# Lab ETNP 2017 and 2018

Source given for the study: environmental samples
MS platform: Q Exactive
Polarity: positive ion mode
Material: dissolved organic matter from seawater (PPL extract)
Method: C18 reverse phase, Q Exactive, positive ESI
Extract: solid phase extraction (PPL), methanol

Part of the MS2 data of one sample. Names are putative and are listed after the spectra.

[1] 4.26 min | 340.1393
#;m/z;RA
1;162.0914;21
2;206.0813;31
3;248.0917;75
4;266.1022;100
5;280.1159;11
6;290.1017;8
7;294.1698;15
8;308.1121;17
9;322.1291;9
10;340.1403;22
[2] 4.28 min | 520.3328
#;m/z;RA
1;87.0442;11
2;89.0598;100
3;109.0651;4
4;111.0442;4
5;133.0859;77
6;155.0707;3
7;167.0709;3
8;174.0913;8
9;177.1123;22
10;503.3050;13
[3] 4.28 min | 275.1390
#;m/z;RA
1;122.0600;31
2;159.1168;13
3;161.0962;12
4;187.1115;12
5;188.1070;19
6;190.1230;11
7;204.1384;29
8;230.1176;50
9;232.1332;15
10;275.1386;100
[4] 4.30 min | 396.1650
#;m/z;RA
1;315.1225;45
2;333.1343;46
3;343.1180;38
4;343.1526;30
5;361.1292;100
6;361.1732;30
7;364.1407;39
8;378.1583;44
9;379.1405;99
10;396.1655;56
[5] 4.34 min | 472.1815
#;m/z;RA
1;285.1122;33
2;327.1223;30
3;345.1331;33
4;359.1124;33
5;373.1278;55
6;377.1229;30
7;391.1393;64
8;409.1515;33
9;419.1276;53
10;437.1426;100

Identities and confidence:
1 (340.1393): C16H22NO7+; most likely C16H21NO7 as [M+H]+. No structure assigned. Estimated probability 0.78.
Fragment ions: 340.1403 precursor | 322.1291 C16H20NO6+ | 308.1121 C15H18NO6+ | 290.1017 C15H16NO5+ | 266.1022 C13H16NO5+ | 248.0917 C13H14NO4+ | 206.0813 C11H12NO3+ | 162.0914 C10H12NO+
2 (520.3328): C22H46O12, [M+NH4]+: undecaethylene glycol or an isomer (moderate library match). OCCOCCOCCOCCOCCOCCOCCOCCOCCOCCOCCO.
Fragment ions: 503.3050 C22H47O12+ | 177.1123 C8H17O4+ | 133.0859 C6H13O3+ | 89.0598 C4H9O2+ | 87.0442 C4H7O2+
3 (275.1390): The ion is C15H19N2O3+. Estimated probability 1.00.
Fragment ions: 275.1386 precursor | 232.1332 C14H18NO2+ | 230.1176 C14H16NO2+ | 204.1384 C13H18NO+ | 190.1230 C12H16NO+ | 188.1070 C12H14NO+ | 187.1115 C13H15O+ | 161.0962 C11H13O+ | 159.1168 C12H15+ | 122.0600 C7H8NO+
4 (396.1650): The ion is C19H26NO8+.
Fragment ions: 396.1655 precursor | 379.1405 C19H23O8+ | 364.1407 C18H22NO7+ | 361.1292 C19H21O7+ | 343.1180 C19H19O6+ | 333.1343 C18H21O6+ | 315.1225 C18H19O5+
5 (472.1815): C21H30NO11+; most likely C21H26O11 as [M+NH4]+. No structure assigned.
Fragment ions: 437.1426 C21H25O10+ | 391.1393 C20H23O8+ | 377.1229 C19H21O8+ | 373.1278 C20H21O7+ | 359.1124 C19H19O7+ | 345.1331 C19H21O6+ | 327.1223 C19H19O5+
